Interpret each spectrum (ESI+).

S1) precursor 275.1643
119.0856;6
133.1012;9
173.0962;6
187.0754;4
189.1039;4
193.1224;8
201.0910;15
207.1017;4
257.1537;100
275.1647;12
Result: The ion is C17H23O3+. It comes off at 557 s.
Assigned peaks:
- 119.0856 = C9H11+
- 173.0962 = C12H13O+
- 187.0754 = C12H11O2+ (loss of C5H12O)
- 193.1224 = C12H17O2+ (loss of C5H6O)
- 201.0910 = C13H13O2+ (loss of C4H10O)
- 207.1017 = C12H15O3+ (loss of C5H8)
- 257.1537 = C17H21O2+ (loss of H2O)
- 275.1647 = precursor

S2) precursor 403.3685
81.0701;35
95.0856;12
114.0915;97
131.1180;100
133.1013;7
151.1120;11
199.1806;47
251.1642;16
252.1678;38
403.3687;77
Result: Ion C26H47N2O+, likely [M+H]+ of C26H46N2O; structure open. Likely class: Prenol lipids. It comes off at 558 s.
Assigned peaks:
- 81.0701 = C6H9+
- 95.0856 = C7H11+
- 114.0915 = C6H12NO+
- 131.1180 = C6H15N2O+
- 151.1120 = C10H15O+
- 199.1806 = C11H23N2O+
- 403.3687 = precursor
Candidates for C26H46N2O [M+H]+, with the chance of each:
- CC(=O)NCCCCN(CC=C(C)C)CC=C(C)CCC=C(C)CCC=C(C)C (in silico): 16%
- something else: 84%

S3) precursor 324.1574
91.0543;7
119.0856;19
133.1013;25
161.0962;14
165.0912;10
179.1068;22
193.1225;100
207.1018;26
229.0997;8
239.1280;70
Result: The ion is C14H27ClNO5+. It comes off at 558 s.
Assigned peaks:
- 91.0543 = C7H7+
- 119.0856 = C9H11+
- 161.0962 = C11H13O+
- 165.0912 = C10H13O2+
- 179.1068 = C11H15O2+
- 193.1225 = C12H17O2+
- 229.0997 = C12H18ClO2+ (loss of C2H9NO3)

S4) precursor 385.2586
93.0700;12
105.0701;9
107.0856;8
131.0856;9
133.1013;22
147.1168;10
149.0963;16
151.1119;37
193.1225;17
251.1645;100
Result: Best ion formula, uncertain: C21H37O6+. It comes off at 560 s.
Assigned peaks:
- 93.0700 = C7H9+
- 105.0701 = C8H9+
- 107.0856 = C8H11+
- 147.1168 = C11H15+
- 151.1119 = C10H15O+
- 193.1225 = C12H17O2+
- 251.1645 = C15H23O3+

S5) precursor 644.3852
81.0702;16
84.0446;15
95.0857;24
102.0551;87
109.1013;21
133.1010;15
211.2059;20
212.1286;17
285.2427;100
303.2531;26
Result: The ion is C29H58NO14+. Likely class: Glycerolipids. It comes off at 567 s.
Assigned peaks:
- 81.0702 = C6H9+
- 95.0857 = C7H11+
- 109.1013 = C8H13+
- 211.2059 = C14H27O+
- 212.1286 = C11H18NO3+
- 285.2427 = C17H33O3+
- 303.2531 = C17H35O4+

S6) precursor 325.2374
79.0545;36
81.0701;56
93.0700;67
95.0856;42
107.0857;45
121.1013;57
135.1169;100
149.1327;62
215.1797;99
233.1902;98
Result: The ion is C19H33O4+. It comes off at 568 s.
Assigned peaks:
- 79.0545 = C6H7+
- 81.0701 = C6H9+
- 93.0700 = C7H9+
- 95.0856 = C7H11+
- 107.0857 = C8H11+
- 135.1169 = C10H15+
- 149.1327 = C11H17+
- 215.1797 = C16H23+
- 233.1902 = C16H25O+ (loss of C3H8O3)

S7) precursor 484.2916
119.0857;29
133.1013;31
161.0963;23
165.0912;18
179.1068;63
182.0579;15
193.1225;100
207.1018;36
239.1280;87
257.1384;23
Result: Ion C25H42NO8+, likely [M+NH4]+ of C25H38O8; structure open. It comes off at 573 s.
Assigned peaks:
- 119.0857 = C9H11+
- 161.0963 = C11H13O+
- 165.0912 = C10H13O2+
- 179.1068 = C11H15O2+
- 182.0579 = C9H10O4+•
- 193.1225 = C12H17O2+
- 207.1018 = C12H15O3+
- 239.1280 = C13H19O4+
- 257.1384 = C13H21O5+

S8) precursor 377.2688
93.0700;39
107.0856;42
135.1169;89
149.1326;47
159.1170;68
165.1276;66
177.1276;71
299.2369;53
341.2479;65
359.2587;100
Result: The ion is C23H37O4+. It comes off at 573 s.
Assigned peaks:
- 93.0700 = C7H9+
- 107.0856 = C8H11+
- 135.1169 = C10H15+
- 149.1326 = C11H17+
- 159.1170 = C12H15+
- 165.1276 = C11H17O+
- 177.1276 = C12H17O+
- 299.2369 = C21H31O+ (loss of C2H6O3)
- 341.2479 = C23H33O2+ (loss of 2 H2O)
- 359.2587 = C23H35O3+ (loss of H2O)

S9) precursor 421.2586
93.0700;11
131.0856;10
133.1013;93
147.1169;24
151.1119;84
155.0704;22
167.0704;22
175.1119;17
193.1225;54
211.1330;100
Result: The ion is C24H37O6+. It comes off at 573 s.
Assigned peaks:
- 93.0700 = C7H9+
- 147.1169 = C11H15+
- 151.1119 = C10H15O+
- 155.0704 = C8H11O3+
- 167.0704 = C9H11O3+
- 175.1119 = C12H15O+
- 193.1225 = C12H17O2+
- 211.1330 = C12H19O3+

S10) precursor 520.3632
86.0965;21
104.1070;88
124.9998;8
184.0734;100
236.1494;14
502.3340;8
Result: lyso-DGTS or lyso-DGTA betaine lipid; LDGTS 20:5; C30H49NO6; [M+H]+. It comes off at 590 s.
Assigned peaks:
- 236.1494 = C10H22NO5+

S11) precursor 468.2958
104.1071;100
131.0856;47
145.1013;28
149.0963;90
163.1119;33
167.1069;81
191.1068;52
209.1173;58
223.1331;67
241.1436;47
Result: The ion is C25H42NO7+. It comes off at 590 s.
Assigned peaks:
- 163.1119 = C11H15O+
- 167.1069 = C10H15O2+
- 191.1068 = C12H15O2+
- 209.1173 = C12H17O3+
- 223.1331 = C13H19O3+
- 241.1436 = C13H21O4+

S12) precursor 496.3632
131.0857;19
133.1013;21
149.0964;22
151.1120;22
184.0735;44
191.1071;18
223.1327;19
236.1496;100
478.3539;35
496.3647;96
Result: Level 3: LDGTS 18:3 | C28H49NO6 | [M+H]+. It comes off at 590 s.
Assigned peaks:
- 151.1120 = C10H15O+
- 191.1071 = C12H15O2+
- 223.1327 = C13H19O3+
- 236.1496 = C10H22NO5+
- 478.3539 = C28H48NO5+ (loss of H2O)
- 496.3647 = precursor

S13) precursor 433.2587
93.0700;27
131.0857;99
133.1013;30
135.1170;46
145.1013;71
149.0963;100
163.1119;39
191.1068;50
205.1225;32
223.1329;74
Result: Ion C25H37O6+, likely [M+H]+ of C25H36O6; structure open. It comes off at 591 s.
Assigned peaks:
- 93.0700 = C7H9+
- 135.1170 = C10H15+
- 163.1119 = C11H15O+
- 191.1068 = C12H15O2+
- 205.1225 = C13H17O2+
- 223.1329 = C13H19O3+

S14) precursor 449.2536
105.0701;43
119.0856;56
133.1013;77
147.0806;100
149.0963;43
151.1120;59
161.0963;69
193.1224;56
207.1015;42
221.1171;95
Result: The ion is C25H37O7+. It comes off at 593 s.
Assigned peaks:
- 105.0701 = C8H9+
- 119.0856 = C9H11+
- 147.0806 = C10H11O+
- 151.1120 = C10H15O+
- 161.0963 = C11H13O+
- 193.1224 = C12H17O2+
- 207.1015 = C12H15O3+
- 221.1171 = C13H17O3+

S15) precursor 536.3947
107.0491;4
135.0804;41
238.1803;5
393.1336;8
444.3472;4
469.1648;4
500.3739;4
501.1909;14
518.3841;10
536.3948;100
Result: The ion is C31H54NO6+. It comes off at 594 s.
Assigned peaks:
- 107.0491 = C7H7O+
- 135.0804 = C9H11O+
- 238.1803 = C14H24NO2+
- 444.3472 = C28H46NO3+ (loss of C3H8O3)
- 500.3739 = C31H50NO4+ (loss of 2 H2O)
- 518.3841 = C31H52NO5+ (loss of H2O)
- 536.3948 = precursor

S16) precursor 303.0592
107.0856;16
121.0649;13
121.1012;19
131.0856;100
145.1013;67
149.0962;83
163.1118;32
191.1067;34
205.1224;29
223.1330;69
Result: Ion C13H20BrO3+, likely [M+H]+ of C13H19BrO3; structure open. It comes off at 594 s.
Assigned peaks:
- 107.0856 = C8H11+
- 121.0649 = C8H9O+
- 163.1118 = C11H15O+
- 191.1067 = C12H15O2+
- 205.1224 = C13H17O2+ (loss of H3BrO)
- 223.1330 = C13H19O3+ (loss of HBr)

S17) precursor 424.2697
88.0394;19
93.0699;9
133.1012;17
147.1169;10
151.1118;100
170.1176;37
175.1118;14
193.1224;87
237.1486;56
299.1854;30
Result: The ion is C23H38NO6+. It comes off at 599 s.
Assigned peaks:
- 88.0394 = C3H6NO2+
- 93.0699 = C7H9+
- 147.1169 = C11H15+
- 151.1118 = C10H15O+
- 170.1176 = C9H16NO2+
- 175.1118 = C12H15O+
- 193.1224 = C12H17O2+
- 237.1486 = C14H21O3+
- 299.1854 = C16H27O5+

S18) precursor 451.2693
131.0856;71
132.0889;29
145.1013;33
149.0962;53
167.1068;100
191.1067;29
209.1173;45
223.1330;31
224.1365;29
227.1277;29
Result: The ion is C25H39O7+. It comes off at 603 s.
Assigned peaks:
- 167.1068 = C10H15O2+
- 191.1067 = C12H15O2+
- 209.1173 = C12H17O3+
- 223.1330 = C13H19O3+
- 227.1277 = C12H19O4+

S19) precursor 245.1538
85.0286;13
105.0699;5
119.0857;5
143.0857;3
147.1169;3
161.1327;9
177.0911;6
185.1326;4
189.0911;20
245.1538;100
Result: The ion is C16H21O2+. It comes off at 604 s.
Assigned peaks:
- 85.0286 = C4H5O2+
- 105.0699 = C8H9+
- 119.0857 = C9H11+
- 143.0857 = C11H11+
- 147.1169 = C11H15+ (loss of C5H6O2)
- 161.1327 = C12H17+ (loss of C4H4O2)
- 177.0911 = C11H13O2+ (loss of C5H8)
- 185.1326 = C14H17+ (loss of C2H4O2)
- 189.0911 = C12H13O2+ (loss of C4H8)
- 245.1538 = precursor

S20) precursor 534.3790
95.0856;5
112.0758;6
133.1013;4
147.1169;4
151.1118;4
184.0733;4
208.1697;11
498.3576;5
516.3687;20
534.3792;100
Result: The ion is C31H52NO6+. It comes off at 604 s.
Assigned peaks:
- 95.0856 = C7H11+
- 112.0758 = C6H10NO+
- 147.1169 = C11H15+
- 151.1118 = C10H15O+
- 184.0733 = C9H12O4+•
- 208.1697 = C13H22NO+
- 498.3576 = C31H48NO4+ (loss of 2 H2O)
- 516.3687 = C31H50NO5+ (loss of H2O)
- 534.3792 = precursor

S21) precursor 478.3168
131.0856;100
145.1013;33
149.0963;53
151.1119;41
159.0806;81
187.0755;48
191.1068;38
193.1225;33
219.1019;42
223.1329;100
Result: The ion is C27H44NO6+. It comes off at 605 s.
Assigned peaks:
- 151.1119 = C10H15O+
- 159.0806 = C11H11O+
- 187.0755 = C12H11O2+
- 191.1068 = C12H15O2+
- 193.1225 = C12H17O2+
- 219.1019 = C13H15O3+
- 223.1329 = C13H19O3+

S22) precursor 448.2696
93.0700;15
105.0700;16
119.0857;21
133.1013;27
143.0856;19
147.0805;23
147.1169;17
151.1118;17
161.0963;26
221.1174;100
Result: The ion is C25H38NO6+. It comes off at 605 s.
Assigned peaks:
- 93.0700 = C7H9+
- 105.0700 = C8H9+
- 119.0857 = C9H11+
- 143.0856 = C11H11+
- 147.0805 = C10H11O+
- 147.1169 = C11H15+
- 151.1118 = C10H15O+
- 161.0963 = C11H13O+
- 221.1174 = C13H17O3+

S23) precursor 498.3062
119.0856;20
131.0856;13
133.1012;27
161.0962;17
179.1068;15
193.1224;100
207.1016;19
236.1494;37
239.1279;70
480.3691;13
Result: The ion is C26H44NO8+. It comes off at 605 s.
Assigned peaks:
- 119.0856 = C9H11+
- 161.0962 = C11H13O+
- 179.1068 = C11H15O2+
- 193.1224 = C12H17O2+
- 207.1016 = C12H15O3+
- 236.1494 = C10H22NO5+
- 239.1279 = C13H19O4+

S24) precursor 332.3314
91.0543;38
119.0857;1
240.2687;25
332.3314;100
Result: The ion is C23H42N+. Likely class: Benzene and substituted derivatives. It comes off at 606 s.
Assigned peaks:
- 91.0543 = C7H7+
- 240.2687 = C16H34N+ (loss of C7H8)
- 332.3314 = precursor

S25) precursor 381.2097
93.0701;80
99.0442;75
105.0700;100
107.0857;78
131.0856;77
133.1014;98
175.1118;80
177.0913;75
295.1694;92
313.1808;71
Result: Formula only (level 4): ion C21H33O4S+; adduct uncertain. It comes off at 606 s.
Assigned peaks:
- 93.0701 = C7H9+
- 99.0442 = C5H7O2+
- 105.0700 = C8H9+
- 107.0857 = C8H11+
- 175.1118 = C12H15O+
- 177.0913 = C11H13O2+
- 295.1694 = C20H23O2+ (loss of CH10O2S)
- 313.1808 = C20H25O3+ (loss of CH8OS)

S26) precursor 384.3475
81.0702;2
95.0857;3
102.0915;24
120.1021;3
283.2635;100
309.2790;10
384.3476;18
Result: Best ion formula, uncertain: C23H46NO3+. It comes off at 608 s.
Assigned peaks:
- 102.0915 = C5H12NO+
- 283.2635 = C18H35O2+
- 309.2790 = C20H37O2+ (loss of C3H9NO)
- 384.3476 = precursor
Candidates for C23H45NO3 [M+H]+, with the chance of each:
- 2-[2-hydroxyethyl(methyl)amino]ethyl (Z)-octadec-9-enoate, CCCCCCCCC=CCCCCCCCC(=O)OCCN(C)CCO: 10%
- Serinolamide A, CCCCCCCCCCCCCC=CCCC(=O)N(C)C(CO)COC: 3%
- something else: 87%

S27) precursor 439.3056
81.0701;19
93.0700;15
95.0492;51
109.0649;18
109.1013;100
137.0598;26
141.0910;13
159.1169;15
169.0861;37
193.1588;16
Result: The ion is C25H43O6+. It comes off at 608 s.
Assigned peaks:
- 81.0701 = C6H9+
- 93.0700 = C7H9+
- 95.0492 = C6H7O+
- 109.0649 = C7H9O+
- 109.1013 = C8H13+
- 137.0598 = C8H9O2+
- 141.0910 = C8H13O2+
- 159.1169 = C12H15+
- 169.0861 = C9H13O3+
- 193.1588 = C13H21O+

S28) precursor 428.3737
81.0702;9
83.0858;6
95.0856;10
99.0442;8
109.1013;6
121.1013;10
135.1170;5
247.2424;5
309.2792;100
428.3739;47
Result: The ion is C25H50NO4+. It comes off at 609 s.
Assigned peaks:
- 81.0702 = C6H9+
- 83.0858 = C6H11+
- 95.0856 = C7H11+
- 99.0442 = C5H7O2+
- 109.1013 = C8H13+
- 135.1170 = C10H15+
- 309.2792 = C20H37O2+
- 428.3739 = precursor

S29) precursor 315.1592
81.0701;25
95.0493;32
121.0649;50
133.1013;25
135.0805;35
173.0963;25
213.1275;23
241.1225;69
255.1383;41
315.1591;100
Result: The ion is C19H23O4+. It comes off at 609 s.
Assigned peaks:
- 81.0701 = C6H9+
- 95.0493 = C6H7O+
- 121.0649 = C8H9O+
- 135.0805 = C9H11O+
- 173.0963 = C12H13O+
- 213.1275 = C15H17O+
- 241.1225 = C16H17O2+ (loss of C3H6O2)
- 255.1383 = C17H19O2+ (loss of C2H4O2)
- 315.1591 = precursor

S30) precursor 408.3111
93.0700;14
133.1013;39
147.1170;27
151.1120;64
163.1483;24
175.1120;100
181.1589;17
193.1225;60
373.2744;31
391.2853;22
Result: Ion C24H42NO4+, likely [M+NH4]+ of C24H38O4; structure open. It comes off at 613 s.
Assigned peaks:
- 93.0700 = C7H9+
- 147.1170 = C11H15+
- 151.1120 = C10H15O+
- 163.1483 = C12H19+
- 175.1120 = C12H15O+
- 181.1589 = C12H21O+
- 193.1225 = C12H17O2+
- 373.2744 = C24H37O3+ (loss of H2O + NH3)
- 391.2853 = C24H39O4+ (loss of NH3)

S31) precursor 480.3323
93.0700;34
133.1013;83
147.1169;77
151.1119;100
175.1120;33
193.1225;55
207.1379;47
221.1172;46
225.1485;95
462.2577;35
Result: The ion is C27H46NO6+. It comes off at 613 s.
Assigned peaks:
- 93.0700 = C7H9+
- 147.1169 = C11H15+
- 151.1119 = C10H15O+
- 175.1120 = C12H15O+
- 193.1225 = C12H17O2+
- 207.1379 = C13H19O2+
- 221.1172 = C13H17O3+
- 225.1485 = C13H21O3+

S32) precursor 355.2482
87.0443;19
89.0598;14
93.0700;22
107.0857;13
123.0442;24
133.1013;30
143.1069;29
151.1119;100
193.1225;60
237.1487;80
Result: Ion C20H35O5+, likely [M+H]+ of C20H34O5; structure open. It comes off at 613 s.
Assigned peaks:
- 87.0443 = C4H7O2+
- 93.0700 = C7H9+
- 107.0857 = C8H11+
- 123.0442 = C7H7O2+
- 143.1069 = C8H15O2+
- 151.1119 = C10H15O+
- 193.1225 = C12H17O2+
- 237.1487 = C14H21O3+
Candidates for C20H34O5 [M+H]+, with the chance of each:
- CCC=CCC1C(=O)CCC1CC(=O)OCCOCCOCCCC (in silico): 16%
- something else: 84%

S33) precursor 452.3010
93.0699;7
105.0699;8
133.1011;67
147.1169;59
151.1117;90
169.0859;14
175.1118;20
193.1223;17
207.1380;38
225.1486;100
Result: Ion C25H42NO6+, likely [M+NH4]+ of C25H38O6; structure open. Likely class: Fatty Acyls. It comes off at 616 s.
Assigned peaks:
- 93.0699 = C7H9+
- 105.0699 = C8H9+
- 147.1169 = C11H15+
- 151.1117 = C10H15O+
- 169.0859 = C9H13O3+
- 175.1118 = C12H15O+
- 193.1223 = C12H17O2+
- 207.1380 = C13H19O2+
- 225.1486 = C13H21O3+

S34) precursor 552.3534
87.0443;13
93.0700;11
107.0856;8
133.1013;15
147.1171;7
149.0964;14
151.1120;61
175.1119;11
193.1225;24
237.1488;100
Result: Best ion formula, uncertain: C30H50NO8+. It comes off at 618 s.
Assigned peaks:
- 87.0443 = C4H7O2+
- 93.0700 = C7H9+
- 107.0856 = C8H11+
- 147.1171 = C11H15+
- 151.1120 = C10H15O+
- 175.1119 = C12H15O+
- 193.1225 = C12H17O2+
- 237.1488 = C14H21O3+

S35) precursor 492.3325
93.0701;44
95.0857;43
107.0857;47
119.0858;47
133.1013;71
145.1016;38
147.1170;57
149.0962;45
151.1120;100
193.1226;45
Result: Ion C28H46NO6+, likely [M+NH4]+ of C28H42O6; structure open. It comes off at 619 s.
Assigned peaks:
- 93.0701 = C7H9+
- 95.0857 = C7H11+
- 107.0857 = C8H11+
- 119.0858 = C9H11+
- 147.1170 = C11H15+
- 151.1120 = C10H15O+
- 193.1226 = C12H17O2+
Candidates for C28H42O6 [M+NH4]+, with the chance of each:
- Ambruticin, CCC1OC(C(C)=CC(C)C=CC2C(C)C2C=CC2OC(CC(=O)O)CC(O)C2O)CC=C1C: 10%
- something else: 90%

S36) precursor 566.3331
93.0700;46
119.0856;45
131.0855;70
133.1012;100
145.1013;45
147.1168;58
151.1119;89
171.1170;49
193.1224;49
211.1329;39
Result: Ion C30H48NO9+, likely [M+NH4]+ of C30H44O9; structure open. It comes off at 621 s.
Assigned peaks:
- 93.0700 = C7H9+
- 119.0856 = C9H11+
- 147.1168 = C11H15+
- 151.1119 = C10H15O+
- 171.1170 = C13H15+
- 193.1224 = C12H17O2+
- 211.1329 = C12H19O3+

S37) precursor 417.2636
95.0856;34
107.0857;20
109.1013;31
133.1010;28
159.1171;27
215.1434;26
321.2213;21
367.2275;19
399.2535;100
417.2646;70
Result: The ion is C25H37O5+. It comes off at 622 s.
Assigned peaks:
- 95.0856 = C7H11+
- 107.0857 = C8H11+
- 109.1013 = C8H13+
- 159.1171 = C12H15+
- 215.1434 = C15H19O+
- 321.2213 = C23H29O+ (loss of C2H8O4)
- 367.2275 = C24H31O3+ (loss of CH6O2)
- 399.2535 = C25H35O4+ (loss of H2O)
- 417.2646 = precursor

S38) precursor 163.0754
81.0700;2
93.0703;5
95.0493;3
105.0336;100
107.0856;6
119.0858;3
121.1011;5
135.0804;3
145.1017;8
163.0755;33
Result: The ion is C10H11O2+. It comes off at 623 s.
Assigned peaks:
- 93.0703 = C7H9+ (loss of C3H2O2)
- 105.0336 = C7H5O+ (loss of C3H6O)
- 107.0856 = C8H11+ (loss of C2O2)
- 163.0755 = precursor

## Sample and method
Source given for the study: Ocean Environmental Samples
Mass spectrometer: Q Exactive
Study design: Ocean environmental samples from a CCE P2107 cruise were analysed by LC-MS on a Q Exactive, with domoic acid and related toxin standards.
Method: Q Exactive
Setting: ocean, CCE P2107 cruise
Project: 220420 CCEP2107JA EnvMetabOrbi
